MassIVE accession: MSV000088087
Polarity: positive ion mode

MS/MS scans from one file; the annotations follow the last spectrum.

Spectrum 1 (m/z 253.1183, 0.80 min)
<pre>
60.045 [55] C2H6NO+ loss of C10H11NO3
62.959 [4]
69.034 [5]
70.066 [5] C4H8N+ loss of C8H9NO4
84.081 [8] C5H10N+ loss of C7H7NO4
85.994 [5]
87.044 [6]
90.977 [6]
91.888 [6]
116.865 [6]
120.081 [66] C8H10N+ loss of C4H7NO4
121.079 [5]
140.035 [22]
148.113 [17]
154.085 [6]
162.092 [9] C10H12NO+ loss of C2H5NO3
166.086 [100] C9H12NO2+ loss of C3H5NO2
167.090 [12]
175.124 [13]
193.866 [5]
207.114 [17] C11H15N2O2+ loss of CH2O2
213.924 [15]
236.941 [7]
245.762 [5]
247.145 [5]
253.119 [18] C12H17N2O4+ precursor
</pre>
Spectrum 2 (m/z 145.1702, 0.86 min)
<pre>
55.055 [4] C4H7+ loss of C4H14N2
72.081 [12] C4H10N+ loss of C4H11N
84.960 [21]
86.097 [4] C5H12N+ loss of C3H9N
99.044 [8]
100.076 [10]
100.112 [100] C6H14N+ loss of C2H7N
101.116 [10]
103.956 [4]
118.065 [4]
121.966 [18]
122.020 [37]
123.965 [9]
128.020 [7]
</pre>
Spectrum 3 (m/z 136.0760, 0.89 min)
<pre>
55.935 [14]
59.050 [7] C3H7O+ loss of C5H3N
64.940 [4]
73.029 [4]
81.070 [6] C6H9+ loss of C2HNO
91.054 [100] C7H7+ loss of CH3NO
92.058 [7]
95.049 [5] C6H7O+ loss of C2H3N
95.086 [9]
107.085 [6]
109.076 [7]
110.060 [15] C6H8NO+ loss of C2H2
114.971 [6]
118.065 [14] C8H8N+ loss of H2O
128.951 [17]
136.076 [28] C8H10NO+ precursor
</pre>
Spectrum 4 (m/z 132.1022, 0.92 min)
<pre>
69.070 [6] C5H9+ loss of CH5NO2
72.081 [12] C4H10N+ loss of C2H4O2
72.937 [45]
86.097 [100] C5H12N+ loss of CH2O2
87.100 [8]
88.022 [6]
90.903 [4]
90.948 [12]
97.008 [5]
99.003 [7]
106.992 [6]
113.964 [33]
114.092 [4] C6H12NO+ loss of H2O
122.020 [15]
125.003 [9]
132.102 [6] C6H14NO2+ precursor
</pre>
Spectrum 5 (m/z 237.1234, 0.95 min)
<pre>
55.935 [5]
86.097 [5] C5H12N+ loss of C7H5NO3
89.060 [20]
90.977 [28]
120.081 [69] C8H10N+ loss of C4H7NO3
121.085 [6]
126.128 [5]
133.087 [10]
166.086 [100] C9H12NO2+ loss of C3H5NO
167.090 [9]
191.118 [7] C11H15N2O+ loss of CH2O2
192.066 [9] C10H10NO3+ loss of C2H7N
213.923 [13]
215.912 [4]
237.124 [11] C12H17N2O3+ precursor
</pre>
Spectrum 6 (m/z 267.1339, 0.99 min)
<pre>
51.032 [5]
56.050 [6] C3H6N+
58.066 [6] C3H8N+
62.046 [5]
73.029 [7] C3H5O2+ loss of C10H14N2O2
73.042 [6]
74.060 [100] C3H8NO+ loss of C10H11NO3
75.064 [7]
79.072 [6]
89.060 [9]
94.861 [6]
107.993 [6]
120.081 [29] C8H10N+ loss of C5H9NO4
166.086 [50] C9H12NO2+ loss of C4H7NO2
173.190 [7]
185.994 [7]
194.985 [6]
221.128 [7]
249.124 [12] C13H17N2O3+ loss of H2O
250.160 [6]
267.134 [18] C13H19N2O4+ precursor
</pre>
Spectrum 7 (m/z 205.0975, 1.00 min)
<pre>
118.065 [7] C8H8N+ loss of C3H5NO2
132.081 [5] C9H10N+ loss of C2H3NO2
144.081 [13] C10H10N+ loss of CH3NO2
146.060 [74] C9H8NO+ loss of C2H5NO
147.064 [8]
159.092 [8] C10H11N2+ loss of CH2O2
170.060 [5] C11H8NO+ loss of H2O + NH3
188.071 [100] C11H10NO2+ loss of NH3
189.074 [12]
</pre>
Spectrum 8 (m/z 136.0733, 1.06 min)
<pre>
52.973 [6]
55.018 [5] C3H3O+ loss of C5H7N
55.935 [10]
59.050 [5] C3H7O+ loss of C5H3N
60.068 [5]
81.070 [9] C6H9+ loss of C2HNO
82.066 [7] C5H8N+ loss of C3H2O
85.987 [5]
90.921 [5]
91.054 [100] C7H7+ loss of CH3NO
92.058 [9]
95.049 [7] C6H7O+ loss of C2H3N
95.085 [7]
107.086 [7]
108.081 [7] C7H10N+ loss of CO
109.076 [6]
110.060 [13] C6H8NO+ loss of C2H2
111.055 [6]
118.065 [10] C8H8N+ loss of H2O
119.050 [6] C8H7O+ loss of NH3
120.045 [8] C7H6NO+ loss of CH4
128.951 [20]
136.077 [34] C8H10NO+ precursor
</pre>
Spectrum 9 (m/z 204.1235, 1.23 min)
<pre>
55.055 [9] C4H7+ loss of C5H11NO4
81.070 [9] C6H9+ loss of C3H9NO4
83.049 [5] C5H7O+ loss of C4H11NO3
83.086 [26] C6H11+ loss of C3H7NO4
86.096 [4] C5H12N+ loss of C4H6O4
90.977 [9]
98.097 [7] C6H12N+ loss of C3H6O4
109.065 [19] C7H9O+ loss of C2H9NO3
114.092 [5] C6H12NO+ loss of C3H6O3
126.092 [100] C7H12NO+ loss of C2H6O3
127.076 [10] C7H11O2+ loss of C2H7NO2
127.095 [5]
128.951 [5]
146.061 [10]
154.087 [29] C8H12NO2+ loss of CH6O2
163.940 [7]
169.086 [12] C9H13O3+ loss of H2O + NH3
172.097 [9] C8H14NO3+ loss of CH4O
186.113 [18] C9H16NO3+ loss of H2O
188.071 [10]
204.124 [8] C9H18NO4+ precursor
</pre>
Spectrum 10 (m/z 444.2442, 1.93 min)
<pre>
69.034 [4] C4H5O+
71.049 [13] C4H7O+
75.044 [8] C3H7O2+
81.034 [9] C5H5O+
87.044 [6] C4H7O2+
95.049 [9] C6H7O+
97.029 [69] C5H5O2+
99.044 [16] C5H7O2+
101.060 [6] C5H9O2+
109.029 [4] C6H5O2+
111.044 [35] C6H7O2+
113.060 [15] C6H9O2+
115.153 [4]
125.060 [6] C7H9O2+
127.076 [5] C7H11O2+
139.119 [4]
141.055 [21] C7H9O3+
155.070 [100] C8H11O3+
156.074 [5]
173.081 [81] C8H13O4+
174.085 [7]
187.097 [17] C9H15O4+
205.107 [30] C9H17O5+
295.918 [4]
422.674 [4]
</pre>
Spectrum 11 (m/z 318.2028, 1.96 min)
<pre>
60.045 [8] C2H6NO+
72.081 [19] C4H10N+
86.097 [15] C5H12N+
87.055 [9] C3H7N2O+
114.092 [7] C6H12NO+
132.102 [11] C6H14NO2+ loss of C8H14N2O3
159.113 [100] C7H15N2O2+ loss of C7H13NO3
160.116 [9]
173.129 [8] C8H17N2O2+ loss of C6H11NO3
187.108 [21] C8H15N2O3+ loss of C6H13NO2
277.129 [5]
</pre>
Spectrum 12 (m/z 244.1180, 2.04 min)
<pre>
86.097 [100] C5H12N+ loss of C6H6O5
109.065 [10] C7H9O+ loss of C4H9NO4
132.102 [6] C6H14NO2+ loss of C5H4O3
138.055 [6] C7H8NO2+ loss of C4H10O3
152.071 [18] C8H10NO2+ loss of C3H8O3
170.081 [4] C8H12NO3+ loss of C3H6O2
180.066 [20] C9H10NO3+ loss of C2H8O2
198.077 [24] C9H12NO4+ loss of C2H6O
226.107 [7] C11H16NO4+ loss of H2O
</pre>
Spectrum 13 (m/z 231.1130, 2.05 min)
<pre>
74.024 [6] C2H4NO2+ loss of C11H11N
130.065 [14] C9H8N+ indolylmethyl (quinolinium)
144.081 [10] C10H10N+ loss of C3H5NO2
146.060 [11] C9H8NO+ loss of C4H7NO
154.065 [6] C11H8N+ loss of C2H7NO2
158.097 [100] C11H12N+ loss of C2H3NO2
159.100 [12]
168.081 [14] C12H10N+ loss of CH5NO2
188.071 [30] C11H10NO2+ loss of C2H5N
214.087 [33] C13H12NO2+ loss of NH3
215.090 [5]
231.113 [19] C13H15N2O2+ precursor
</pre>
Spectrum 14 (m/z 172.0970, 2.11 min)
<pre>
55.055 [10] C4H7+ loss of C4H7NO3
69.034 [5] C4H5O+ loss of C4H9NO2
83.086 [19] C6H11+ loss of C2H3NO3
98.097 [5] C6H12N+ loss of C2H2O3
100.112 [12] C6H14N+ loss of C2O3
126.092 [100] C7H12NO+ loss of CH2O2
127.095 [8]
130.967 [9]
142.147 [7]
148.977 [10]
150.014 [4]
156.102 [45]
172.097 [28] C8H14NO3+ precursor
</pre>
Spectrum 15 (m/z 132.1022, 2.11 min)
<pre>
72.081 [9] C4H10N+ loss of C2H4O2
72.937 [41]
86.060 [4] C4H8NO+ loss of C2H6O
86.097 [100] C5H12N+ loss of CH2O2
88.022 [8]
90.903 [5]
90.948 [13]
99.003 [8]
106.992 [7]
113.964 [30]
114.092 [5] C6H12NO+ loss of H2O
115.123 [4]
122.019 [15]
125.003 [5]
132.102 [9] C6H14NO2+ precursor
</pre>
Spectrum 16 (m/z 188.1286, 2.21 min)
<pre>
69.070 [5] C5H9+ loss of C4H9NO3
83.086 [6] C6H11+ loss of C3H7NO3
95.086 [7] C7H11+ loss of C2H7NO3
96.044 [7] C5H6NO+ loss of C4H12O2
96.081 [6] C6H10N+ loss of C3H8O3
97.065 [5] C6H9O+ loss of C3H9NO2
110.060 [23] C6H8NO+ loss of C3H10O2
110.097 [49] C7H12N+ loss of C2H6O3
138.092 [100] C8H12NO+ loss of CH6O2
139.095 [9]
140.107 [16] C8H14NO+ loss of CH4O2
156.102 [56] C8H14NO2+ loss of CH4O
157.105 [5]
170.118 [61] C9H16NO2+ loss of H2O
171.121 [6]
</pre>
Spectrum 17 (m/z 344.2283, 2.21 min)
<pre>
72.081 [8]
86.097 [6]
87.044 [5] C4H7O2+
89.060 [100] C4H9O2+ from *CCOCCO
90.063 [5]
91.889 [5]
133.086 [66] C6H13O3+ from *CCOCCOCCO
135.056 [5]
177.113 [13] C8H17O4+ from *CCOCCOCCOCCO
187.109 [5]
327.202 [27] C14H31O8+ loss of NH3
328.206 [4]
</pre>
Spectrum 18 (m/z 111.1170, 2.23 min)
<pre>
55.055 [26] C4H7+ loss of C4H8
69.070 [100] C5H9+ loss of C3H6
70.065 [7]
70.074 [6]
70.942 [4]
79.018 [5]
87.004 [5]
88.004 [8]
</pre>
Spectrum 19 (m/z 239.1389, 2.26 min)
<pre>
84.045 [6] C4H6NO+ loss of C8H13NO2
84.081 [13] C5H10N+ loss of C7H9NO3
84.960 [8]
86.097 [6] C5H12N+ loss of C7H7NO3
89.060 [31]
90.977 [8]
91.888 [4]
110.068 [4]
117.091 [5] C6H13O2+ loss of C6H6N2O
130.086 [9] C6H12NO2+ loss of C6H7NO
133.086 [10]
134.097 [100] C9H12N+ loss of C3H7NO3
135.100 [9]
158.097 [5] C11H12N+ loss of CH7NO3
175.123 [21] C11H15N2+ loss of CH2O2 + H2O
176.107 [11] C11H14NO+ loss of CH5NO2
184.025 [4]
193.134 [10] C11H17N2O+ loss of CH2O2
195.123 [7]
195.150 [24] C11H19N2O+ loss of CO2
197.129 [48] C10H17N2O2+ loss of C2H2O
198.133 [5]
207.774 [4]
212.055 [5]
216.951 [6]
221.129 [42] C12H17N2O2+ loss of H2O
222.076 [8]
239.139 [23] C12H19N2O3+ precursor
</pre>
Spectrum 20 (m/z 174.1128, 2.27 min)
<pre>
69.070 [7] C5H9+ loss of C3H7NO3
86.097 [6] C5H12N+ loss of C3H4O3
95.086 [8] C7H11+ loss of CH5NO3
97.065 [7] C6H9O+ loss of C2H7NO2
100.112 [5] C6H14N+ loss of C2H2O3
106.992 [5]
125.003 [12]
126.092 [5] C7H12NO+ loss of CH4O2
128.107 [5] C7H14NO+ loss of CH2O2
138.092 [6] C8H12NO+ loss of 2 H2O
139.076 [4] C8H11O2+ loss of H2O + NH3
156.102 [100] C8H14NO2+ loss of H2O
157.106 [10]
174.113 [7] C8H16NO3+ precursor
</pre>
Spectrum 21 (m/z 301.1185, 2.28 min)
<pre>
57.070 [5] C4H9+
72.081 [23] C4H10N+
84.081 [15] C5H10N+
86.097 [38]
89.060 [20]
90.977 [8]
91.888 [20]
108.044 [9] C6H6NO+ loss of C10H11NO3
121.102 [6] C9H13+ loss of C7H4N2O4
123.117 [8]
135.056 [36] C7H7N2O+ loss of C9H10O3
136.076 [13] C8H10NO+ loss of C8H7NO3
137.084 [8]
154.086 [13] C8H12NO2+ loss of C8H5NO2
166.827 [6]
168.048 [64]
184.846 [7]
200.071 [39] C12H10NO2+ loss of C4H7NO2
217.097 [46] C12H13N2O2+ loss of C4H4O2
241.097 [16] C14H13N2O2+ loss of C2H4O2
242.081 [10] C14H12NO3+ loss of C2H5NO
259.108 [100] C14H15N2O3+ loss of C2H2O
260.111 [16]
269.116 [9]
283.108 [23] C16H15N2O3+ loss of H2O
301.118 [98] C16H17N2O4+ precursor
</pre>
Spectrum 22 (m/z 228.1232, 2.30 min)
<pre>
111.081 [7] C7H11O+ loss of C4H7NO3
122.060 [15] C7H8NO+ loss of C4H10O3
136.076 [31] C8H10NO+ loss of C3H8O3
137.060 [17] C8H9O2+ loss of C3H9NO2
137.079 [4]
139.112 [5] C9H15O+ loss of C2H3NO3
164.071 [55] C9H10NO2+ loss of C2H8O2
165.055 [19] C9H9O3+ loss of C2H9NO
165.074 [6]
167.107 [9] C10H15O2+ loss of CH3NO2
182.082 [100] C9H12NO3+ loss of C2H6O
183.066 [7] C9H11O4+ loss of C2H7N
183.085 [10]
183.092 [21]
210.113 [11] C11H16NO3+ loss of H2O
228.123 [33] C11H18NO4+ precursor
</pre>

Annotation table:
1 (253.1183): Level 3: C12H16N2O4 | [M+H]+ | Ser-phe or isomer | NC(CO)C(=O)NC(Cc1ccccc1)C(=O)O. (Organic acids and derivatives > Carboxylic acids and derivatives)
2 (145.1702): Likely formula C8H20N2 ([M+H]+, ion C8H21N2+). Likely class: Organonitrogen compounds. Estimated probability 0.93.
3 (136.0760): Composition C8H10NO+; not identified further.
4 (132.1022): Likely formula C6H13NO2 ([M+H]+, ion C6H14NO2+). Likely class: Carboxylic acids and derivatives. Estimated probability 0.98.
Candidates for C6H13NO2 [M+H]+, with the chance of each: Leucine, CC(C)CC(N)C(=O)O 0.29; Isoleucine, CCC(C)C(N)C(=O)O 0.12; Norleucine, CCCCC(N)C(=O)O 0.05; none of these 0.54
5 (237.1234): Composition C12H17N2O3+; not identified further. Likely class: Carboxylic acids and derivatives. Estimated probability 1.00.
Candidates for C12H16N2O3 [M+H]+, with the chance of each: Ala-phe, CC(N)C(=O)NC(Cc1ccccc1)C(=O)O 0.29; 2-(ethylcarbamoylamino)-3-phenylpropanoic acid, CCNC(=O)NC(Cc1ccccc1)C(=O)O 0.08; beta-Ala-Phe, NCCC(=O)NC(Cc1ccccc1)C(=O)O 0.03; none of these 0.60
6 (267.1339): Formula C13H18N2O4, ion [M+H]+. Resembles H-Thr-Phe-OH (C(=O)(NC(Cc1ccccc1)C(=O)O)C(N)C(C)O) but not peak for peak; possibly an isomer.
7 (205.0975): [M+H]+ of Tryptophan (C11H12N2O2); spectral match. NC(Cc1c[nH]c2ccccc12)C(=O)O The isomer O=C(O)CNCc1c[nH]c2ccccc12 fits about as well.
8 (136.0733): Composition C8H10NO+; not identified further. Estimated probability 0.92.
9 (204.1235): Composition C9H18NO4+; not identified further. Estimated probability 0.99.
10 (444.2442): Likely formula C18H34O11 ([M+NH4]+, ion C18H38NO11+). Likely class: Organooxygen compounds.
Candidates for C18H34O11 [M+NH4]+, with the chance of each: COCC1OC(OC2C(COC)OC(O)C(OC)C2OC)C(OC)C(OC)C1O 0.27; COCC1OC(OC2C(CO)OC(O)C(OC)C2OC)C(OC)C(OC)C1OC 0.06; none of these 0.67
11 (318.2028): Likely formula C14H27N3O5 ([M+H]+, ion C14H28N3O5+). Estimated probability 0.98.
Candidates for C14H27N3O5 [M+H]+, with the chance of each: Ser-Val-Leu, CC(C)CC(NC(=O)C(NC(=O)C(N)CO)C(C)C)C(=O)O 0.15; Ser-Val-Ile, CCC(C)C(NC(=O)C(NC(=O)C(N)CO)C(C)C)C(=O)O 0.12; none of these 0.73
12 (244.1180): Likely formula C11H17NO5 ([M+H]+, ion C11H18NO5+). Estimated probability 0.74.
13 (231.1130): [M+H]+, C13H14N2O2, CC1NC(C(=O)O)Cc2c1[nH]c1ccccc21, Tetrahydroharman-3-carboxylic acid [level 2]. Compound class: Harmala alkaloids.
14 (172.0970): Likely formula C8H13NO3 ([M+H]+, ion C8H14NO3+). Likely class: Carboxylic acids and derivatives. Estimated probability 0.94.
15 (132.1022): Likely formula C6H13NO2 ([M+H]+, ion C6H14NO2+). Estimated probability 0.97.
Candidates for C6H13NO2 [M+H]+, with the chance of each: Leucine, CC(C)CC(N)C(=O)O 0.29; Isoleucine, CCC(C)C(N)C(=O)O 0.12; Norleucine, CCCCC(N)C(=O)O 0.05; none of these 0.54
16 (188.1286): Composition C9H18NO3+; not identified further.
17 (344.2283): heptaethylene glycol, OCCOCCOCCOCCOCCOCCOCCO; C14H30O8, [M+NH4]+. No standard was run. Likely class: Organooxygen compounds. Estimated probability 0.94.
Candidates for C14H30O8 [M+NH4]+, with the chance of each: heptaethylene glycol, OCCOCCOCCOCCOCCOCCOCCO 0.94; none of these 0.06
18 (111.1170): Composition C8H15+; not identified further.
19 (239.1389): Likely formula C12H18N2O3 ([M+H]+, ion C12H19N2O3+). Likely class: Carboxylic acids and derivatives.
Candidates for C12H18N2O3 [M+H]+, with the chance of each: CC(=O)NC(CCCCn1cccc1)C(=O)O (in silico) 0.13; CC(=O)c1cccn1CCCCC(N)C(=O)O (in silico) 0.06; none of these 0.81
20 (174.1128): Likely formula C8H15NO3 ([M+H]+, ion C8H16NO3+).
Candidates for C8H15NO3 [M+H]+, with the chance of each: 8-amino-3-oxooctanoic acid, NCCCCCC(=O)CC(=O)O 0.10; none of these 0.90
21 (301.1185): Composition C16H17N2O4+; not identified further. May be an in-source fragment. Estimated probability 0.96.
22 (228.1232): Composition C11H18NO4+; not identified further. Estimated probability 1.00.
